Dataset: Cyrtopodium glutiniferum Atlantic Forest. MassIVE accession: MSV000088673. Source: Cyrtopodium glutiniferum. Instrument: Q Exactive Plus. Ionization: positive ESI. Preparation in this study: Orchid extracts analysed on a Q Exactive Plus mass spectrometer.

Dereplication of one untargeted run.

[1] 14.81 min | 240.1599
67.0552 18 C5H7+
69.0708 13 C5H9+
79.0550 8 C6H7+
81.0707 22 C6H9+
86.0608 100 C4H8NO+
93.0707 16 C7H9+
95.0863 35 C7H11+
96.0816 10 C6H10N+
98.0609 15 C5H8NO+
107.0862 12 C8H11+
109.1018 25 C8H13+
121.1018 15 C9H13+
137.0967 10 C9H13O+
163.0874 12
177.1647 11
180.1386 15 C11H18NO+ (loss of C2H4O2)
181.0657 8
213.0915 45
222.1497 30 C13H20NO2+ (loss of H2O)
223.1116 13
223.1685 13
240.1597 47 precursor
Result: Ion formula C13H22NO3+; adduct and structure open. (p = 0.94)

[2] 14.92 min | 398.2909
55.0550 2 C4H7+
60.0453 5 C2H6NO+
67.0550 2
70.0660 48 C4H8N+
79.0549 2
81.0705 2 C6H9+
91.0550 2
93.0705 5 C7H9+
95.0863 5 C7H11+
96.0813 2
97.1019 5 C7H13+
106.0504 8 C3H8NO3+
107.0863 5 C8H11+
108.0815 5 C7H10N+
125.0963 3 C8H13O+
166.1599 2 C11H20N+
192.1755 7 C13H22N+
293.2135 4 C18H29O3+
317.2117 2
380.2410 7
380.2825 5 C22H38NO4+ (loss of H2O)
398.2924 100 precursor
Result: C22H40NO5+; most likely C22H39NO5 as [M+H]+. No structure assigned. (p = 0.77)

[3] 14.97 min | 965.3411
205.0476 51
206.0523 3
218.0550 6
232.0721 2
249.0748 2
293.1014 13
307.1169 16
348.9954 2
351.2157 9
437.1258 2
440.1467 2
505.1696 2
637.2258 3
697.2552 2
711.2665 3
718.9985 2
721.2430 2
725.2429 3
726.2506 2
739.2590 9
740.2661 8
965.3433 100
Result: No confident match or formula.

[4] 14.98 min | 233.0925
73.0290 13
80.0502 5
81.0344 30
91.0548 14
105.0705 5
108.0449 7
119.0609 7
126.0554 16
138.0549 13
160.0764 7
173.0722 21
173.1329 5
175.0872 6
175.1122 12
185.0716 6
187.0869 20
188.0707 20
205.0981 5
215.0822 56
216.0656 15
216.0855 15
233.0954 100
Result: No annotation.

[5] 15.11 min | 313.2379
67.0551 74 C5H7+
69.0708 41 C5H9+
79.0551 41 C6H7+
81.0707 87 C6H9+
83.0861 27 C6H11+
91.0549 26 C7H7+
93.0706 77 C7H9+
95.0863 82 C7H11+
97.1017 28 C7H13+
107.0862 59 C8H11+
109.1020 46 C8H13+
121.0651 29 C8H9O+
121.1017 77 C9H13+
135.1172 64 C10H15+
139.1120 24 C9H15O+
145.0290 33
177.0551 67
259.2063 30 C18H27O+ (loss of 3 H2O)
277.2168 100 C18H29O2+ (loss of 2 H2O)
278.2208 29
295.2278 73 C18H31O3+ (loss of H2O)
313.2383 54 precursor
Result: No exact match. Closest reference: FA 18:2;O ([M+H]+ 297.2424), shifted by +15.9949 (+O). 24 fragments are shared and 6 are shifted. Formula C18H32O4, [M+H]+. The scaffold is a hypothesis.

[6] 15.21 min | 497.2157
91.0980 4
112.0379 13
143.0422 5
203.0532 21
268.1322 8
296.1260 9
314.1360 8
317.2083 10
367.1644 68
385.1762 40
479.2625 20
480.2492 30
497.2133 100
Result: No annotation.

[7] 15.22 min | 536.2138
69.0705 3
81.0346 3
81.0706 5 C6H9+
85.0291 7 C4H5O2+
97.1018 5 C7H13+
127.0398 6 C6H7O3+
239.2001 13
243.1024 100 C15H15O3+
244.1050 17
267.1024 28 C17H15O3+
268.1058 5
275.2212 5
299.0617 4 C9H15O11+
308.9438 3
309.1130 17 C19H17O4+
351.1216 12
384.2248 4
402.2390 14
455.1324 6
492.1344 4
501.2672 5
536.2080 6
Result: C26H34NO11+; most likely C26H30O11 as [M+NH4]+. No structure assigned. (p = 0.95)

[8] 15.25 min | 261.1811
55.0552 13 C4H7+
81.0704 2
83.0863 17 C6H11+
88.0400 56 C3H6NO2+
90.9772 2
98.0970 10 C6H12N+
126.0919 30 C7H12NO+
143.1183 100 C7H15N2O+
144.1218 11
158.1176 5 C8H16NO2+
175.1447 61 C8H19N2O2+ (loss of C4H6O2)
176.1483 10
187.1086 8 C8H15N2O3+ (loss of C4H10O)
201.1239 34 C9H17N2O3+ (loss of C3H8O)
202.1273 6
229.1551 8 C11H21N2O3+ (loss of CH4O)
261.1844 6 precursor
Result: C12H25N2O4+; most likely C12H24N2O4 as [M+H]+. No structure assigned. Likely class: Carboxylic acids and derivatives. (p = 0.93)

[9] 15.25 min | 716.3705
67.0550 11 C5H7+
69.0342 11 C4H5O+
69.0706 12 C5H9+
81.0341 9 C5H5O+
81.0706 22 C6H9+
83.0863 16 C6H11+
85.0292 51 C4H5O2+
87.0083 11 C3H3O3+
95.0863 43 C7H11+
97.0292 15 C5H5O2+
105.0188 29 C3H5O4+
109.0292 17 C6H5O2+
109.1017 23 C8H13+
123.1172 12 C9H15+
127.0395 36 C6H7O3+
207.0660 13 C11H11O4+
207.2112 15 C15H27+
225.2223 34 C15H29O+
231.0510 11 C9H11O7+
271.2275 100 C16H31O3+
272.2308 14
289.2381 28 C16H33O4+
Result: C31H58NO17+; most likely C31H54O17 as [M+NH4]+. No structure assigned. (p = 0.93)

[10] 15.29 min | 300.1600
89.0604 2
91.0550 11 C7H7+
95.0499 3
105.0705 25 C8H9+
106.0739 3
119.0497 10 C8H7O+
151.0758 100 C9H11O2+
152.0792 10
168.1024 25 C9H14NO2+
283.1738 2
300.1602 19 precursor
Result: C18H22NO3+; most likely C18H21NO3 as [M+H]+. No structure assigned. (p = 0.99)

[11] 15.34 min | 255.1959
67.0552 54 C5H7+
69.0706 33 C5H9+
79.0550 30 C6H7+
81.0707 80 C6H9+
93.0705 32 C7H9+
95.0863 100 C7H11+
97.0656 13 C6H9O+
107.0861 31 C8H11+
109.1015 41 C8H13+
111.0444 17 C6H7O2+
119.0862 13 C9H11+
121.1014 29 C9H13+
125.0967 15 C8H13O+
145.1014 15
157.0653 28
179.0852 15
197.0969 37
201.1280 13
207.0821 15
219.1383 14
237.1479 13
237.1857 45 C15H25O2+ (loss of H2O)
Result: Ion formula C15H27O3+; adduct and structure open. (p = 1.00)

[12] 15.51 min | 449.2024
69.0343 100 C4H5O+
70.0377 4
87.0448 23 C4H7O2+
105.0554 4 C4H9O3+
107.0498 6 C7H7O+
155.0707 19 C8H11O3+
156.0745 2
173.0814 7 C8H13O4+
191.0919 4 C8H15O5+
241.1079 3
259.1187 10 C12H19O6+
277.1290 5 C12H21O7+
345.1556 3
363.1669 2
Result: Ion formula C20H33O11+; adduct and structure open. (p = 1.00)
